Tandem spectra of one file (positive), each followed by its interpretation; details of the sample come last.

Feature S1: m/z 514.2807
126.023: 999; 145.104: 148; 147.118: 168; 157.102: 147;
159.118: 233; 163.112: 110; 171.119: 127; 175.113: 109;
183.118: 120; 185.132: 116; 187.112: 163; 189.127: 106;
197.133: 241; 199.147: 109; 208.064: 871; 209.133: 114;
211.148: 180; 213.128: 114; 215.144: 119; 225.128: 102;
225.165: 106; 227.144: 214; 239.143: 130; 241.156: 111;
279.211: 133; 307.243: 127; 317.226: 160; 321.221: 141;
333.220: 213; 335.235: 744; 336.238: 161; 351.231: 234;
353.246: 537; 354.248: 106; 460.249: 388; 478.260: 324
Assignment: Ion C26H44NO7S+, likely [M+H]+ of C26H43NO7S; structure open. Likely class: Steroids and steroid derivatives. Confidence 0.76. tR 3.1 min.
Annotated peaks: m/z 126.023 C2H8NO3S+; m/z 145.104 C8H17S+; m/z 147.118 C11H15+; m/z 157.102 C12H13+; m/z 159.118 C12H15+; m/z 163.112 C11H15O+; m/z 171.119 C10H19S+; m/z 175.113 C9H19OS+; m/z 183.118 C14H15+; m/z 185.132 C14H17+; m/z 187.112 C13H15O+; m/z 189.127 C13H17O+; m/z 197.133 C15H17+; m/z 199.147 C15H19+; m/z 208.064 C7H14NO4S+; m/z 209.133 C16H17+; m/z 211.148 C16H19+; m/z 213.128 C15H17O+; m/z 225.128 C16H17O+; m/z 239.143 C17H19O+; m/z 241.156 C17H21O+; m/z 279.211 C21H27+; m/z 317.226 C24H29+; m/z 321.221 C23H29O+; m/z 333.220 C24H29O+; m/z 335.235 C24H31O+; m/z 351.231 C24H31O2+; m/z 353.246 C24H33O2+; m/z 460.249 C26H38NO4S+ (3 H2O lost); m/z 478.260 C26H40NO5S+ (2 H2O lost)
Ranked candidates for C26H43NO7S [M+H]+: 0.11 7-oxo-taurodeoxycholate, CC(CCC(=O)NCCS(=O)(=O)O)C1CCC2C3C(=O)CC4CC(O)CCC4(C)C3CC(O)C12C; 0.06 CC(CCC(=O)NCCS(=O)(=O)O)C1CCC2C3C(=O)C(O)C4CC(O)CCC4(C)C3CCC12C (in silico); 0.83 other

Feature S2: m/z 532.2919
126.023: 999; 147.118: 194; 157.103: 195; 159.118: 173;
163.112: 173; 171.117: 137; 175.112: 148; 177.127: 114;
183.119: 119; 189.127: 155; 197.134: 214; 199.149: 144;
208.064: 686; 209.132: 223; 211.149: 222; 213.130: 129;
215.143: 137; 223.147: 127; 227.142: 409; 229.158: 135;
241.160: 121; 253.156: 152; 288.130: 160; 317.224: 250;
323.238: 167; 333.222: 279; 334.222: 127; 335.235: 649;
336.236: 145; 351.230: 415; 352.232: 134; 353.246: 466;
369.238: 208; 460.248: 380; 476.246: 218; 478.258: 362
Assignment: Ion formula probably C26H46NO8S+. Likely class: Steroids and steroid derivatives. Confidence 0.86. tR 3.1 min.
Annotated peaks: m/z 126.023 C2H8NO3S+; m/z 157.103 C9H17S+; m/z 159.118 C12H15+; m/z 163.112 C11H15O+; m/z 171.117 C13H15+; m/z 175.112 C12H15O+; m/z 177.127 C12H17O+; m/z 183.119 C11H19S+; m/z 189.127 C13H17O+; m/z 197.134 C12H21S+; m/z 199.149 C15H19+; m/z 208.064 C7H14NO4S+; m/z 209.132 C16H17+; m/z 211.149 C16H19+; m/z 213.130 C12H21OS+; m/z 215.143 C15H19O+; m/z 223.147 C17H19+; m/z 227.142 C16H19O+; m/z 229.158 C16H21O+; m/z 253.156 C18H21O+; m/z 317.224 C24H29+; m/z 335.235 C24H31O+; m/z 351.230 C24H31O2+; m/z 353.246 C24H33O2+

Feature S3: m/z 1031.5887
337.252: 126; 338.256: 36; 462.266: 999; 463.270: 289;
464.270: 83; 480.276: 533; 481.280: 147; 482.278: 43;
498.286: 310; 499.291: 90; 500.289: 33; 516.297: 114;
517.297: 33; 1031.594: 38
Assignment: The ion is C52H91N2O14S2+. Likely class: Steroids and steroid derivatives. Confidence 1.00. tR 3.8 min.

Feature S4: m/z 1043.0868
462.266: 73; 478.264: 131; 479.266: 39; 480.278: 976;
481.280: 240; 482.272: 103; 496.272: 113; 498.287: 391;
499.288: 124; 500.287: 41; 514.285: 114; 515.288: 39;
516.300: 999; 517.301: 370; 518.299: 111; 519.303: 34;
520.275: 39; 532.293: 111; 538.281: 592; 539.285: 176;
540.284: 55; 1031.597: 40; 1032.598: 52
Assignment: Not annotated. tR 4.0 min.

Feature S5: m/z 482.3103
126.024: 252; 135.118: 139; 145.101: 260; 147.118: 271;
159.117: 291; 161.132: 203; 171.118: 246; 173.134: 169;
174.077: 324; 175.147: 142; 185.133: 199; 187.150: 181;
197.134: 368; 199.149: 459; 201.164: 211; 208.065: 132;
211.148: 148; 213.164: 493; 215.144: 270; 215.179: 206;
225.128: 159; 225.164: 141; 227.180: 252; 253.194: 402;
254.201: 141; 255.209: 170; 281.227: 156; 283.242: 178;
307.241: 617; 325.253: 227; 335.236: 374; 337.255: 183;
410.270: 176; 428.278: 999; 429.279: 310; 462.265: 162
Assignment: Ion C26H44NO7+, likely [M+H]+ of C26H43NO7; structure open. Likely class: Steroids and steroid derivatives. Confidence 0.95. tR 4.2 min.
Annotated peaks: m/z 135.118 C10H15+; m/z 145.101 C11H13+; m/z 159.117 C12H15+; m/z 161.132 C12H17+; m/z 175.147 C13H19+; m/z 185.133 C14H17+; m/z 197.134 C15H17+; m/z 199.149 C15H19+; m/z 201.164 C15H21+; m/z 211.148 C16H19+; m/z 213.164 C16H21+; m/z 215.144 C15H19O+; m/z 215.179 C16H23+; m/z 225.128 C16H17O+; m/z 225.164 C17H21+; m/z 227.180 C17H23+; m/z 253.194 C19H25+; m/z 255.209 C19H27+; m/z 283.242 C21H31+; m/z 307.241 C23H31+; m/z 325.253 C23H33O+; m/z 335.236 C24H31O+; m/z 337.255 C24H33O+; m/z 410.270 C26H36NO3+ (H8O4 lost); m/z 428.278 C26H38NO4+ (3 H2O lost)
Ranked candidates for C26H43NO7 [M+H]+: 0.13 CC(CC(O)C(=O)NCC(=O)O)C1CCC2C3C(O)CC4CC(O)CCC4(C)C3CC(O)C12C (in silico); 0.87 other

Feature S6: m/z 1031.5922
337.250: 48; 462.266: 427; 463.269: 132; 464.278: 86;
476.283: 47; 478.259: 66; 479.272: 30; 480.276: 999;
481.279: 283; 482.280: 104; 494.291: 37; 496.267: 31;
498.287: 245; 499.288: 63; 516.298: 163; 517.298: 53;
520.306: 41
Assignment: The ion is C52H91N2O14S2+. Likely class: Steroids and steroid derivatives. Confidence 1.00. tR 4.3 min.
Ranked candidates for C26H45NO7S [2M+H]+: 0.30 taurohyocholic acid, CC(CCC(=O)NCCS(=O)(=O)O)C1CCC2C3C(O)C(O)C4CC(O)CCC4(C)C3CCC12C; 0.70 other

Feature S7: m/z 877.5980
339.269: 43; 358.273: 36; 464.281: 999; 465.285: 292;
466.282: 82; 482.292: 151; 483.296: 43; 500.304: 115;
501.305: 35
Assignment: Unknown. tR 4.7 min.

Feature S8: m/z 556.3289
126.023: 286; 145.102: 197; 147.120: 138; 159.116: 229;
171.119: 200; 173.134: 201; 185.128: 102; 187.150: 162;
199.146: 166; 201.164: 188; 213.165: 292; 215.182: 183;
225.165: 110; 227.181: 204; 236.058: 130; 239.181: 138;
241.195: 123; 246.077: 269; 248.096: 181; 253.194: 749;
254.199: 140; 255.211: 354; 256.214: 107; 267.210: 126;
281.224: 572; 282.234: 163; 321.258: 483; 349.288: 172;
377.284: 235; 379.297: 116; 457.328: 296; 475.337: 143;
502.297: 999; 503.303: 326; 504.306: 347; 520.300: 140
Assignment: The ion is C29H50NO7S+. Likely class: Steroids and steroid derivatives. Confidence 1.00. tR 4.9 min.
Annotated peaks: m/z 126.023 C2H8NO3S+; m/z 147.120 C8H19S+; m/z 159.116 C12H15+; m/z 171.119 C10H19S+; m/z 187.150 C11H23S+; m/z 201.164 C15H21+; m/z 215.182 C13H27S+; m/z 225.165 C17H21+; m/z 227.181 C14H27S+; m/z 236.058 C8H14NO5S+; m/z 239.181 C15H27S+; m/z 241.195 C18H25+; m/z 246.077 C13H12NO4+; m/z 248.096 C10H18NO4S+; m/z 253.194 C19H25+; m/z 255.211 C19H27+; m/z 267.210 C20H27+; m/z 281.224 C21H29+; m/z 349.288 C26H37+; m/z 379.297 C27H39O+; m/z 457.328 C29H45O4+ (H5NO3S lost); m/z 502.297 C29H44NO4S+ (3 H2O lost)

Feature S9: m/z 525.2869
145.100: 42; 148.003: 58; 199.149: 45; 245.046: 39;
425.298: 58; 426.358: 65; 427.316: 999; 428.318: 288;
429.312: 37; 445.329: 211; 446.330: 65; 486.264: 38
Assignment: Ion C26H46NaO7S+, likely [M+Na]+ of C26H46O7S; structure open. Likely class: Steroids and steroid derivatives. Confidence 0.91. tR 5.1 min.
Annotated peaks: m/z 145.100 C11H13+; m/z 199.149 C15H19+; m/z 427.316 C26H44NaO3+ (H2O4S lost); m/z 445.329 C26H46NaO4+ (SO3 lost)

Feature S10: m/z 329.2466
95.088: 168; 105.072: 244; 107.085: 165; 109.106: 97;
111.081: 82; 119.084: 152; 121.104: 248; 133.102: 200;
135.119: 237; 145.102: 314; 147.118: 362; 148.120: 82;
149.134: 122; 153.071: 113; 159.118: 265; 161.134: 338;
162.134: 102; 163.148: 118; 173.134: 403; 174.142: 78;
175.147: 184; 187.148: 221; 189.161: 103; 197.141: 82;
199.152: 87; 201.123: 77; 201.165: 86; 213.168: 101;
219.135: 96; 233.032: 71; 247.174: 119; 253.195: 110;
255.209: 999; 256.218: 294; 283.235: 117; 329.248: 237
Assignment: The ion is C22H33O2+. Likely class: Steroids and steroid derivatives. Confidence 1.00. tR 5.1 min.
Annotated peaks: m/z 107.085 C8H11+; m/z 111.081 C7H11O+; m/z 119.084 C9H11+; m/z 133.102 C10H13+; m/z 145.102 C11H13+; m/z 149.134 C11H17+; m/z 153.071 C12H9+; m/z 163.148 C12H19+; m/z 175.147 C13H19+; m/z 187.148 C14H19+; m/z 201.165 C15H21+; m/z 253.195 C19H25+ (C3H8O2 lost); m/z 255.209 C19H27+ (C3H6O2 lost); m/z 329.248 C22H33O2+ (precursor)

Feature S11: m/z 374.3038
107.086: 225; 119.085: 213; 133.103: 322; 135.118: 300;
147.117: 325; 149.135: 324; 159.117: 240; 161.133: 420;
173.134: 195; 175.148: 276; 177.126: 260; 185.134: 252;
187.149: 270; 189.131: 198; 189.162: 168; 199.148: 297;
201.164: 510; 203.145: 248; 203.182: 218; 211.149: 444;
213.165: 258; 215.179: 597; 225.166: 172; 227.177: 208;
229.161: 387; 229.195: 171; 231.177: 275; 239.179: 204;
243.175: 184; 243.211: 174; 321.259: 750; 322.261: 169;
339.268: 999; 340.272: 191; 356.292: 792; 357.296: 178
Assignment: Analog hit: glycodeoxycholic acid | CC(CCC(=O)NCC(=O)O)C1CCC2C3CCC4CC(O)CCC4(C)C3CC(O)C12C | [M+H-H2O]+ | delta -58.0055 | -C2H2O2. Ion formula C24H40NO2+. tR 5.2 min.
Annotated peaks: m/z 107.086 C8H11+; m/z 135.118 C10H15+; m/z 147.117 C11H15+; m/z 159.117 C12H15+; m/z 161.133 C12H17+; m/z 173.134 C13H17+; m/z 175.148 C13H19+; m/z 177.126 C12H17O+; m/z 187.149 C14H19+; m/z 199.148 C15H19+; m/z 201.164 C15H21+; m/z 213.165 C16H21+; m/z 215.179 C16H23+; m/z 229.195 C17H25+; m/z 243.175 C17H23O+; m/z 243.211 C18H27+; m/z 321.259 C24H33+ (2 H2O + NH3 lost); m/z 339.268 C24H35O+ (H2O + NH3 lost); m/z 356.292 C24H38NO+ (H2O lost)

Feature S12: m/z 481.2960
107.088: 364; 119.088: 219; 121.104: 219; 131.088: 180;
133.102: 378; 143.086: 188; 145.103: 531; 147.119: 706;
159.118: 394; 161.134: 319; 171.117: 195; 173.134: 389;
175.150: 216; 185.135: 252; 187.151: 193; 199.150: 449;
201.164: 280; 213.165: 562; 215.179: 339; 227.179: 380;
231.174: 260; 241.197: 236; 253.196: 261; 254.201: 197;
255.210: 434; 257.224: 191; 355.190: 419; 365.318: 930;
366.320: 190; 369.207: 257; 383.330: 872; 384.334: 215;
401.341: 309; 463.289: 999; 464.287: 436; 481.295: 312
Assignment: Level 3: related to the [M+H-2H2O]+ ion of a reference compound, CC(CCCC(C)(O)COS(=O)(=O)O)C1CCC2C3C(O)CC4CC(O)CCC4(C)C3CC(O)C12C, with -O (-15.9949 Da). That gives C27H45O5S+. The link is tentative. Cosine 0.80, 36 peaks. tR 5.3 min.
Annotated peaks: m/z 119.088 C6H15S+; m/z 131.088 C7H15S+; m/z 133.102 C10H13+; m/z 147.119 C8H19S+; m/z 159.118 C12H15+; m/z 161.134 C12H17+; m/z 171.117 C13H15+; m/z 173.134 C10H21S+; m/z 175.150 C10H23S+; m/z 185.135 C11H21S+; m/z 187.151 C11H23S+; m/z 199.150 C12H23S+; m/z 201.164 C15H21+; m/z 213.165 C16H21+; m/z 215.179 C16H23+; m/z 227.179 C17H23+; m/z 255.210 C19H27+; m/z 257.224 C19H29+; m/z 383.330 C27H43O+ (H2O4S lost); m/z 401.341 C27H45O2+ (SO3 lost); m/z 463.289 C27H43O4S+ (H2O lost); m/z 481.295 C27H45O5S+ (precursor)

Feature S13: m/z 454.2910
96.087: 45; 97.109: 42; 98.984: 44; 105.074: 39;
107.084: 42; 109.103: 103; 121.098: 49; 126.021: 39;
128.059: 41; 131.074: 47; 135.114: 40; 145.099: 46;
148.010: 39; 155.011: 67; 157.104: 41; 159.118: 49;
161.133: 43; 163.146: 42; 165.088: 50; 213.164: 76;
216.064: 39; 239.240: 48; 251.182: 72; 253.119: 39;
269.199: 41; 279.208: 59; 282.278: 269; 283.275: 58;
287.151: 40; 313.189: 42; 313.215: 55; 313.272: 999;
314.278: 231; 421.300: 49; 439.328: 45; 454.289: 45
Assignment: Level 3: LPE 16:0 | C21H44NO7P | [M+H]+. The spectrum gives chain length, not branching or attachment site. tR 5.8 min.
Annotated peaks: m/z 98.984 H4O4P+; m/z 155.011 C3H8O5P+; m/z 161.133 C12H17+; m/z 213.164 C16H21+; m/z 279.208 C14H32O3P+; m/z 282.278 C18H36NO+; m/z 313.215 C14H34O5P+; m/z 313.272 C19H37O3+; m/z 454.289 C21H45NO7P+ (precursor)

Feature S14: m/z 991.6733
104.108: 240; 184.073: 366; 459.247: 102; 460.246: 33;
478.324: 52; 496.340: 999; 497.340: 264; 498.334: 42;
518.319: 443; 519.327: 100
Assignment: The ion is C48H101N2O14P2+. Likely class: Glycerophospholipids. Confidence 0.98. tR 5.9 min.
Annotated peaks: m/z 104.108 C5H14NO+; m/z 184.073 C5H15NO4P+

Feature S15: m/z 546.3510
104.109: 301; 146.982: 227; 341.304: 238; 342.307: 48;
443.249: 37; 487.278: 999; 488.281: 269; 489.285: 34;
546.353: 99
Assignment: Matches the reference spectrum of LPC 18:0: C26H54NO7P, ion [M+Na]+. The spectrum gives chain length, not branching or attachment site. Class: lysophosphatidylcholine. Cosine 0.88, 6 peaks. tR 6.4 min.
Annotated peaks: m/z 146.982 C2H5NaO4P+; m/z 341.304 C21H41O3+; m/z 443.249 C21H41NaO6P+; m/z 487.278 C23H45NaO7P+ (C3H9N lost); m/z 546.353 C26H54NNaO7P+ (precursor)

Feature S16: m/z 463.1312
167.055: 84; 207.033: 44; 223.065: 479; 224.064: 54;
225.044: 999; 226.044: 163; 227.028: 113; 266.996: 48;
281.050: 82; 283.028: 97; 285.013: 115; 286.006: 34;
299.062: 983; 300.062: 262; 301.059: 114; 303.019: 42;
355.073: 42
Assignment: The ion is C23H22F3N2O3S+. Confidence 0.92. tR 7.1 min.
Annotated peaks: m/z 223.065 C14H8FN2+; m/z 303.019 C15H6F3N2S+

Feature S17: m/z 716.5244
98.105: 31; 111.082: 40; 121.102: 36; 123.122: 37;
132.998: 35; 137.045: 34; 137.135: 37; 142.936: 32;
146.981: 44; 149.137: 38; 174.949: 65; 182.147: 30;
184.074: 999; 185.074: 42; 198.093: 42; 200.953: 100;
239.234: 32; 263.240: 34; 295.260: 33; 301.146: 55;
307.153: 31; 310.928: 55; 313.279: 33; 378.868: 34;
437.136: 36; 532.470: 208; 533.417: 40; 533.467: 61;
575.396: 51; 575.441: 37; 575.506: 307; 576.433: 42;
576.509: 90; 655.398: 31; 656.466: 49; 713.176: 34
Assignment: The ion is C39H75NO8P+. Likely class: Glycerophospholipids. Confidence 0.97. tR 7.7 min.
Annotated peaks: m/z 532.470 C34H62NO3+; m/z 575.506 C37H67O4+; m/z 576.433 C31H63NO6P+; m/z 656.466 C36H67NO7P+ (C3H8O lost)

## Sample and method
Source given for the study: animalia
Acquired on: maXis
Preparation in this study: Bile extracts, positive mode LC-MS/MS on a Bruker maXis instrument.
Method: positive mode LC-MS/MS, maXis
Material: bile
Data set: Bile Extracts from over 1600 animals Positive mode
Tags: Bile Acids, Animals, Bile Salts
